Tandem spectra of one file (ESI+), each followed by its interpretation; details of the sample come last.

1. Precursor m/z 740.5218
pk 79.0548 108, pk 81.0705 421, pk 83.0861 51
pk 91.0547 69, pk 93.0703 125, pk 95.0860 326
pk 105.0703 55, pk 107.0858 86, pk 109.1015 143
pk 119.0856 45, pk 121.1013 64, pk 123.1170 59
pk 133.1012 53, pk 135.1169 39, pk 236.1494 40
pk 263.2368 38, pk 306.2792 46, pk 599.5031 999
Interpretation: phosphatidylethanolamine; PE 36:4; C41H74NO8P; [M+H]+. Sum composition; the individual chains are not resolved. It comes off at 808 s.
Peak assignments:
  79.0548 = C6H7+
  81.0705 = C6H9+
  83.0861 = C6H11+
  91.0547 = C7H7+
  93.0703 = C7H9+
  95.0860 = C7H11+
  105.0703 = C8H9+
  107.0858 = C8H11+
  109.1015 = C8H13+
  119.0856 = C9H11+
  121.1013 = C9H13+
  123.1170 = C9H15+
  133.1012 = C10H13+
  306.2792 = C20H36NO+

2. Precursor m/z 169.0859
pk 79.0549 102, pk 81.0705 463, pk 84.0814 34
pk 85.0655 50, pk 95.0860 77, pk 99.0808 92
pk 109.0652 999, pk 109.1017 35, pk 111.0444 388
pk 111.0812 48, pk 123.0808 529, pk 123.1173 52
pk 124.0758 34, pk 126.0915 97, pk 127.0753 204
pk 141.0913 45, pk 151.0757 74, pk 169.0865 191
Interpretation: Likely formula C9H12O3 ([M+H]+, ion C9H13O3+). Confidence 0.95. It comes off at 903 s.
Peak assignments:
  79.0549 = C6H7+ (C3H6O3 lost)
  81.0705 = C6H9+ (C3H4O3 lost)
  85.0655 = C5H9O+ (C4H4O2 lost)
  95.0860 = C7H11+ (C2H2O3 lost)
  99.0808 = C6H11O+ (C3H2O2 lost)
  109.0652 = C7H9O+ (C2H4O2 lost)
  111.0444 = C6H7O2+ (C3H6O lost)
  111.0812 = C7H11O+ (C2H2O2 lost)
  123.0808 = C8H11O+ (CH2O2 lost)
  127.0753 = C7H11O2+ (C2H2O lost)
  141.0913 = C8H13O2+ (CO lost)
  151.0757 = C9H11O2+ (H2O lost)
  169.0865 = C9H13O3+ (precursor)
Chance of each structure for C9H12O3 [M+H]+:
  3-methyl-2-(3-oxobutyl)-2H-furan-5-one, CC(=O)CCC1OC(=O)C=C1C: 0.40
  3,5-dimethyl-5-(2-oxopropyl)furan-2-one, CC(=O)CC1(C)C=C(C)C(=O)O1: 0.10
  CC(=O)CCC1=C(C)COC1=O (in silico): 0.05
  none of these: 0.45

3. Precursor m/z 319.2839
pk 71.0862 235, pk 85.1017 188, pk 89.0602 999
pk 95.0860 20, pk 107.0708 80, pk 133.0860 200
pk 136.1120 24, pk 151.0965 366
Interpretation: [M+H]+, C18H38O4, CCCCCCCCCCCCOCCOCCOCCO, Triethylene Glycol Monododecyl Ether [level 2] Chain, branch and double-bond positions are not determined. It comes off at 810 s.
Peak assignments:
  71.0862 = C5H11+
  85.1017 = C6H13+
  107.0708 = C4H11O3+
  151.0965 = C6H15O4+

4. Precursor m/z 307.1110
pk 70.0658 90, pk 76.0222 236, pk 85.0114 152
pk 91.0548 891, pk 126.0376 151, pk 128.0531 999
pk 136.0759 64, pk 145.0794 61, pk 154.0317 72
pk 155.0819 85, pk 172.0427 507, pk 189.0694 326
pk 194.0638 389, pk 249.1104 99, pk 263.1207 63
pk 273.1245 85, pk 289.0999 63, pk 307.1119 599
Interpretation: Likely formula C15H18N2O3S ([M+H]+, ion C15H19N2O3S+). Confidence 0.76. It comes off at 891 s.
Peak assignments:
  70.0658 = C4H8N+
  76.0222 = C2H6NS+
  85.0114 = C4H5S+
  91.0548 = C7H7+
  126.0376 = C6H8NS+
  128.0531 = C6H10NS+
  136.0759 = C8H10NO+
  145.0794 = C6H13N2S+
  154.0317 = C7H8NOS+
  155.0819 = C7H11N2O2+
  172.0427 = C7H10NO2S+
  189.0694 = C7H13N2O2S+
  194.0638 = C10H12NOS+
  273.1245 = C15H17N2O3+ (H2S lost)
  307.1119 = C15H19N2O3S+ (precursor)
Chance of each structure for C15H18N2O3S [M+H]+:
  CC1=C(C(=O)O)NC(CNC(=O)Cc2ccccc2)SC1 (in silico): 0.08
  CC1(C)SC(CNC(=O)Cc2ccccc2)N=C1C(=O)O (in silico): 0.03
  none of these: 0.89

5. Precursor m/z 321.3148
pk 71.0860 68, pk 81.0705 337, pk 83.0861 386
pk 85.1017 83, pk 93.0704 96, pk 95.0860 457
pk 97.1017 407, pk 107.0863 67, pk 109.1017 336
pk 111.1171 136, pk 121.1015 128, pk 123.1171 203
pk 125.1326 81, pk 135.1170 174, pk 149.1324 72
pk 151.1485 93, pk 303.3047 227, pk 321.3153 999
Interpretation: The ion is C22H41O+. Possibly formed in the source. Confidence 1.00. It comes off at 894 s.
Peak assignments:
  71.0860 = C5H11+
  81.0705 = C6H9+
  83.0861 = C6H11+
  85.1017 = C6H13+
  93.0704 = C7H9+
  95.0860 = C7H11+
  97.1017 = C7H13+
  107.0863 = C8H11+
  109.1017 = C8H13+
  111.1171 = C8H15+
  121.1015 = C9H13+
  123.1171 = C9H15+
  125.1326 = C9H17+
  135.1170 = C10H15+
  149.1324 = C11H17+
  151.1485 = C11H19+
  303.3047 = C22H39+ (H2O lost)
  321.3153 = C22H41O+ (precursor)

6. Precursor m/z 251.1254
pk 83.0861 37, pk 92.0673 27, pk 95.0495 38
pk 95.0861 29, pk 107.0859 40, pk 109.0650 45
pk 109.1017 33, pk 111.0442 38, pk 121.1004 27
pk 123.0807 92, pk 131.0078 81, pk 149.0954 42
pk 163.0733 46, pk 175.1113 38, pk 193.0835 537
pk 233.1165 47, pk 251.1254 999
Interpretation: The ion is C12H20NaO4+. Confidence 0.96. It comes off at 889 s.
Peak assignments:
  83.0861 = C6H11+
  95.0495 = C6H7O+
  95.0861 = C7H11+
  107.0859 = C8H11+
  109.0650 = C7H9O+
  109.1017 = C8H13+
  111.0442 = C6H7O2+
  123.0807 = C8H11O+
  163.0733 = C8H12NaO2+ (C4H8O2 lost)
  193.0835 = C9H14NaO3+ (C3H6O lost)
  233.1165 = C12H18NaO3+ (H2O lost)
  251.1254 = C12H20NaO4+ (precursor)

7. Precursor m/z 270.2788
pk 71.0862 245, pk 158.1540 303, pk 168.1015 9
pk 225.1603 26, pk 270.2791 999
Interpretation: Likely formula C17H35NO ([M+H]+, ion C17H36NO+). Confidence 0.93. It comes off at 842 s.
Peak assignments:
  71.0862 = C5H11+
  158.1540 = C9H20NO+
  270.2791 = C17H36NO+ (precursor)
Chance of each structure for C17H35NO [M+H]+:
  N-octylnonanamide, CCCCCCCCNC(=O)CCCCCCCC: 0.26
  none of these: 0.74

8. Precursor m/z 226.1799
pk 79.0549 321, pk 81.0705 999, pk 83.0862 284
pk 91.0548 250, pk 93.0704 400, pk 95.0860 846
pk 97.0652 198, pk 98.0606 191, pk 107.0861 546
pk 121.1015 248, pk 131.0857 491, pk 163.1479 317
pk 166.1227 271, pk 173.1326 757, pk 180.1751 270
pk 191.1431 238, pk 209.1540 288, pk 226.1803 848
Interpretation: Level 3: related to the [M+H-H2O]+ ion of Brassylic acid, O=C(O)CCCCCCCCCCCC(=O)O, with +HN -O (-0.9840 Da). That gives C13H24NO2+. The scaffold is a hypothesis. It comes off at 885 s.
Peak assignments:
  79.0549 = C6H7+
  81.0705 = C6H9+
  83.0862 = C6H11+
  91.0548 = C7H7+
  93.0704 = C7H9+
  95.0860 = C7H11+
  97.0652 = C6H9O+
  107.0861 = C8H11+
  121.1015 = C9H13+
  131.0857 = C10H11+ (C3H13NO2 lost)
  163.1479 = C12H19+ (CH5NO2 lost)
  173.1326 = C13H17+ (2 H2O + NH3 lost)
  180.1751 = C12H22N+ (CH2O2 lost)
  191.1431 = C13H19O+ (H2O + NH3 lost)
  209.1540 = C13H21O2+ (NH3 lost)
  226.1803 = C13H24NO2+ (precursor)

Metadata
Study organism: Streptomyces
MS platform: Q Exactive
Study: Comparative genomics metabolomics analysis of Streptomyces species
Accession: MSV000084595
